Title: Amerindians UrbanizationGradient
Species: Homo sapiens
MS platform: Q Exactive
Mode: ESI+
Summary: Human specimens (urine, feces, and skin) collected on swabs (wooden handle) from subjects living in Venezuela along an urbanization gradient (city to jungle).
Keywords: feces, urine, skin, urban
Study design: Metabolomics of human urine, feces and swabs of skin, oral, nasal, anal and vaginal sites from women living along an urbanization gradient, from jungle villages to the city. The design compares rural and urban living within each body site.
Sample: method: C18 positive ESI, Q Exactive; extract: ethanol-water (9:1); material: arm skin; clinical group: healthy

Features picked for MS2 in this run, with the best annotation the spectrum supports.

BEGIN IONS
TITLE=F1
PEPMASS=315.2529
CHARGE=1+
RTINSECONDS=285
55.055 34 C4H7+
57.070 19 C4H9+
60.045 23
67.055 48 C5H7+
69.070 33 C5H9+
71.086 100 C5H11+
79.055 20 C6H7+
81.070 74 C6H9+
83.086 41 C6H11+
93.070 31 C7H9+
95.086 100 C7H11+
97.101 53 C7H13+
99.081 89 C6H11O+
107.086 41 C8H11+
109.101 55 C8H13+
113.096 18 C7H13O+
119.086 26 C9H11+
121.101 35
123.117 26 C9H15+
125.096 58
133.101 25
135.081 16
135.117 25 C10H15+
137.096 18 C9H13O+
145.101 20 C11H13+
147.081 16 C10H11O+
149.133 17 C11H17+
151.112 19 C10H15O+
155.107 17 C9H15O2+
163.112 36 C11H15O+
189.112 25 C9H17O4+
261.186 32
261.221 18 C18H29O+ (loss of 3 H2O)
279.195 65
279.232 65 C18H31O2+ (loss of 2 H2O)
280.199 31
END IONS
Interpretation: Composition C18H35O4+; not identified further. Another ion of the same compound would help confirm this. Confidence 0.96.

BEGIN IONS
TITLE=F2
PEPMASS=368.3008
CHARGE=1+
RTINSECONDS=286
57.070 22 C4H9+
69.070 5 C5H9+
71.086 38 C5H11+
73.065 5 C4H9O+
89.060 100 C4H9O2+
113.132 4 C8H17+
133.086 46
177.113 9 C8H17O4+
201.185 7 C12H25O2+
239.149 13 C10H23O6+
351.275 26 C18H39O6+ (loss of NH3)
END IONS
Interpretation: C18H42NO6+; most likely C18H38O6 as [M+NH4]+. No structure assigned. Confidence 1.00.
Ranked candidates for C18H38O6 [M+NH4]+: 3,6,9,12,15-Pentaoxatricosan-1-ol, CCCCCCCCOCCOCCOCCOCCOCCO (0.29); CCC(C)CCCCOCCOCCOCCOCCOCCO (0.11); none of these (0.60)

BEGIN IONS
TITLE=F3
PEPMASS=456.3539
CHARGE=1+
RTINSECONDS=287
57.070 21 C4H9+
69.070 6 C5H9+
71.086 42 C5H11+
73.065 6 C4H9O+
81.070 4 C6H9+
89.060 100 C4H9O2+
93.070 8 C7H9+
95.086 6 C7H11+
97.101 4 C7H13+
107.086 5 C8H11+
109.101 5 C8H13+
113.132 5 C8H17+
125.096 6
133.086 46
157.159 4 C10H21O+
177.112 14 C8H17O4+
201.185 9 C12H25O2+
227.128 4 C12H19O4+
245.211 4 C14H29O3+
327.202 5 C14H31O8+
439.327 11 C22H47O8+ (loss of NH3)
447.348 6
END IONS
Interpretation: C22H50NO8+; most likely C22H46O8 as [M+NH4]+. No structure assigned. Class: Organooxygen compounds. Confidence 1.00.
Ranked candidates for C22H46O8 [M+NH4]+: CCCCCCCCOCCOCCOCCOCCOCCOCCOCCO (0.37); CCCCC(CC)COCCOCCOCCOCCOCCOCCOCCO (0.06); none of these (0.57)

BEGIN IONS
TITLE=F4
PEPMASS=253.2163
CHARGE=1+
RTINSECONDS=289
55.055 26 C4H7+
57.070 43 C4H9+
67.055 35 C5H7+
69.070 75 C5H9+
71.086 26 C5H11+
79.054 17 C6H7+
81.070 86 C6H9+
83.086 47 C6H11+
85.065 24 C5H9O+
91.054 23 C7H7+
93.070 34 C7H9+
95.086 100 C7H11+
97.101 41 C7H13+
99.080 17 C6H11O+
105.070 18 C8H9+
107.086 35 C8H11+
109.101 61 C8H13+
111.080 15 C7H11O+
111.117 25 C8H15+
119.086 32 C9H11+
121.101 39
123.080 17
123.117 29 C9H15+
133.101 44
135.117 32 C10H15+
137.096 20 C9H13O+
137.133 16 C10H17+
147.117 35
149.132 18 C11H17+
151.112 16
155.086 33
161.132 24
211.148 23
217.195 46 C16H25+ (loss of 2 H2O)
235.170 22
235.206 36 C16H27O+ (loss of H2O)
END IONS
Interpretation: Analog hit: FA 18:1 | [M+H]+ | delta -30.0470 | -C2H6. So [M+H]+ of C16H28O2. The formula is firmer than the structure.

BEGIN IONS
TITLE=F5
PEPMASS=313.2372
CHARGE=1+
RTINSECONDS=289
55.055 17 C4H7+
57.070 25 C4H9+
67.055 39 C5H7+
69.070 33 C5H9+
71.086 46 C5H11+
79.054 25 C6H7+
81.070 72 C6H9+
83.086 27 C6H11+
91.054 16 C7H7+
93.070 37 C7H9+
95.086 76 C7H11+
97.065 20 C6H9O+
97.101 18 C7H13+
99.081 38 C6H11O+
105.070 21 C8H9+
107.086 31 C8H11+
109.101 48 C8H13+
111.080 15 C7H11O+
119.086 31 C9H11+
121.101 45
123.117 24 C9H15+
125.096 28
133.101 30
135.117 29 C10H15+
137.096 21 C9H13O+
139.112 24 C9H15O+
147.117 27 C11H15+
149.096 16 C10H13O+
149.132 18 C11H17+
151.112 30 C10H15O+
161.133 16 C12H17+
165.127 16 C11H17O+
167.106 19
195.101 22
277.216 84 C18H29O2+ (loss of 2 H2O)
295.226 100 C18H31O3+ (loss of H2O)
END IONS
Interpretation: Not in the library, but it fragments like FA 18:3;O offset by +18.0106 = +H2O. Ion formula C18H33O4+. Suggests water added: a hydrated form, or a less dehydrated ion of the same compound. Treat the relationship as a lead only.

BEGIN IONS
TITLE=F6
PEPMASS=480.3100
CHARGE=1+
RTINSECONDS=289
55.055 6 C4H7+
57.034 5 C3H5O+
57.070 7 C4H9+
67.055 8 C5H7+
69.070 15 C5H9+
71.086 5 C5H11+
81.070 13 C6H9+
83.086 12 C6H11+
85.065 5 C5H9O+
86.097 9 C5H12N+
93.070 10 C7H9+
95.086 18 C7H11+
97.101 11 C7H13+
99.044 5 C5H7O2+
104.107 30 C5H14NO+
107.086 11 C8H11+
109.065 4 C7H9O+
109.101 13 C8H13+
111.081 5 C7H11O+
119.086 7 C9H11+
121.101 10
123.080 5
123.117 4 C9H15+
125.096 14
127.112 6 C8H15O+
135.117 10 C10H15+
147.117 5 C11H15+
149.133 5 C11H17+
151.112 5 C10H15O+
184.074 38 C5H15NO4P+
308.296 6 C20H38NO+
339.290 100 C21H39O3+
340.294 8
438.197 4
447.349 4
480.313 7 precursor
END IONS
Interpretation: Composition C23H47NO7P+; not identified further. Class: Glycerophospholipids. Confidence 0.97.

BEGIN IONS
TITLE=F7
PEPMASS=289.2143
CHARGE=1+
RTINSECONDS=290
69.070 3 C5H9+
81.070 4 C6H9+
85.065 7 C5H9O+
88.076 8
93.070 4 C7H9+
95.086 6 C7H11+
106.086 15
107.085 8 C8H11+
109.101 5 C8H13+
119.086 4 C9H11+
121.101 3
123.117 3 C9H15+
133.101 4
135.081 10
135.116 2 C10H15+
145.101 3 C11H13+
159.081 4 C11H11O+
159.117 3 C12H15+
161.133 4 C12H17+
163.112 3 C11H15O+
169.052 11
171.117 3 C13H15+
173.133 3 C13H17+
178.057 4
189.128 7 C13H17O+
197.133 4
213.163 3 C16H21+ (loss of C3H8O2)
215.143 19 C15H19O+ (loss of C4H10O)
227.083 4
229.159 4 C16H21O+ (loss of C3H8O)
233.154 5 C15H21O2+ (loss of C4H8)
236.088 7
245.093 3
253.195 3 C19H25+ (loss of 2 H2O)
271.206 8 C19H27O+ (loss of H2O)
289.216 100 precursor
END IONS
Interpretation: Composition C19H29O2+; not identified further. Confidence 0.91.

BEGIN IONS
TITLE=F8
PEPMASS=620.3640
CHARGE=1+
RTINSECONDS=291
55.055 7 C4H7+
67.055 5 C5H7+
83.086 10 C6H11+
97.101 37 C7H13+
107.086 11 C8H11+
125.096 57
135.080 6
153.091 17 C9H13O2+
171.102 13 C9H15O3+
189.112 51 C9H17O4+
227.128 100 C12H19O4+
228.131 4
245.138 10 C12H21O5+
379.212 6
397.222 40 C21H33O7+
415.233 48 C21H35O8+
567.317 7 C30H47O10+ (loss of 2 H2O + NH3)
585.327 7 C30H49O11+ (loss of H2O + NH3)
END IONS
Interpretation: Best ion formula, uncertain: C30H54NO12+.

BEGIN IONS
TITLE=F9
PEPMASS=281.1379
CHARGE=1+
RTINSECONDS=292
55.055 5 C4H7+
57.034 11 C3H5O+
57.070 6 C4H9+
61.029 8 C2H5O2+
67.055 5 C5H7+
69.034 38 C4H5O+
69.070 6 C5H9+
71.050 4 C4H7O+
71.086 7 C5H11+
81.034 5 C5H5O+
81.070 10 C6H9+
83.049 12 C5H7O+
85.029 11 C4H5O2+
91.039 7 C3H7O3+
91.054 8 C7H7+
93.070 6 C7H9+
95.086 9 C7H11+
99.044 4 C5H7O2+
99.080 5 C6H11O+
105.070 4 C8H9+
107.086 48 C8H11+
109.101 6 C8H13+
111.044 9 C6H7O2+
119.086 12 C9H11+
121.101 4
129.055 9 C6H9O3+
133.101 4
135.080 100
147.065 7 C6H11O4+
165.091 6 C10H13O2+
263.164 6
263.201 6
END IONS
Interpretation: Composition C15H21O5+; not identified further. Confidence 1.00.
Ranked candidates for C15H22O6 [M+H-H2O]+: Cc1ccc(C2OC(CO)C(O)C(C(O)CO)O2)cc1C (0.27); Cc1ccc(C2OCC(O)C(C(O)C(O)CO)O2)cc1C (0.09); Cc1ccc(C2OCC(O)C(C(O)C(O)CO)O2)c(C)c1 (0.07); none of these (0.57)

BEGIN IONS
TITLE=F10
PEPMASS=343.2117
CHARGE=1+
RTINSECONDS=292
55.055 11 C4H7+
67.055 34 C5H7+
69.034 9 C4H5O+
69.070 10 C5H9+
71.049 7 C4H7O+
71.086 43 C5H11+
79.054 12 C6H7+
81.070 27 C6H9+
83.086 13 C6H11+
91.054 8 C7H7+
93.070 29 C7H9+
95.049 8 C6H7O+
95.086 90 C7H11+
97.101 36 C7H13+
99.044 9 C5H7O2+
99.081 50 C6H11O+
107.086 22 C8H11+
109.101 100 C8H13+
113.096 6 C7H13O+
119.086 22 C9H11+
121.101 23
125.096 52
135.080 7
135.117 22 C10H15+
137.096 54 C9H13O+
141.091 11 C8H13O2+
145.101 16 C11H13+
153.091 10 C9H13O2+
155.107 62 C9H15O2+
163.112 23 C11H15O+
171.102 17 C9H15O3+
181.122 7 C11H17O2+
189.112 76 C9H17O4+
227.128 23 C12H19O4+
325.201 12 C18H29O5+ (loss of H2O)
343.213 13 precursor
END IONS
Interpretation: Composition C18H31O6+; not identified further. Confidence 0.96.

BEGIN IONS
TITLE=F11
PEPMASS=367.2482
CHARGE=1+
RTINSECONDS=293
67.055 11 C5H7+
71.086 21
79.055 11 C6H7+
81.070 16 C6H9+
91.054 7 C7H7+
93.070 12 C7H9+
95.049 17 C6H7O+
95.086 18 C7H11+
97.101 8 C7H13+
99.080 19
105.070 7 C8H9+
107.049 8
107.086 13 C8H11+
109.101 10 C8H13+
119.086 12 C9H11+
121.065 11
121.101 10
123.080 7
125.096 9
131.086 9 C10H11+
133.101 7
135.117 7 C10H15+
145.101 7 C11H13+
149.096 8 C10H13O+
151.112 73 C10H15O+
159.117 10 C12H15+
163.112 12 C11H15O+
165.127 10 C11H17O+
177.128 50 C12H17O+
191.143 9 C13H19O+
247.205 13
257.190 9 C18H25O+
275.200 100 C18H27O2+ (loss of C3H8O3)
276.204 9
293.211 33 C18H29O3+ (loss of C3H6O2)
367.248 22 precursor
END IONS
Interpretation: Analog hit: FA 18:2;O3 | [M+H-H2O]+ | delta +56.0262 | +C3H4O. That gives C21H35O5+. The formula is firmer than the structure.

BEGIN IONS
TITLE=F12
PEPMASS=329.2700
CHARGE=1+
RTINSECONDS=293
55.055 32 C4H7+
57.034 19 C3H5O+
57.070 38 C4H9+
67.055 55 C5H7+
69.070 71 C5H9+
71.086 36 C5H11+
79.054 25 C6H7+
81.070 100 C6H9+
83.086 77 C6H11+
93.070 51 C7H9+
95.086 87 C7H11+
97.065 30 C6H9O+
97.101 59 C7H13+
99.044 14 C5H7O2+
99.081 15 C6H11O+
107.086 47 C8H11+
109.101 53 C8H13+
111.081 21 C7H11O+
111.117 17 C8H15+
119.086 14 C9H11+
121.101 88
123.117 38 C9H15+
125.096 22
133.101 16
135.117 68 C10H15+
137.133 23 C10H17+
139.112 22 C9H15O+
149.133 42 C11H17+
163.148 19 C12H19+
187.076 41
219.211 60 C16H27+
237.221 72 C16H29O+ (loss of C3H8O3)
277.216 14 C18H29O2+ (loss of CH8O2)
293.211 13
311.257 62 C19H35O3+ (loss of H2O)
329.269 28 precursor
END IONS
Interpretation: [M+H]+ of MG 16:1, C19H36O4. Confidence 0.97.
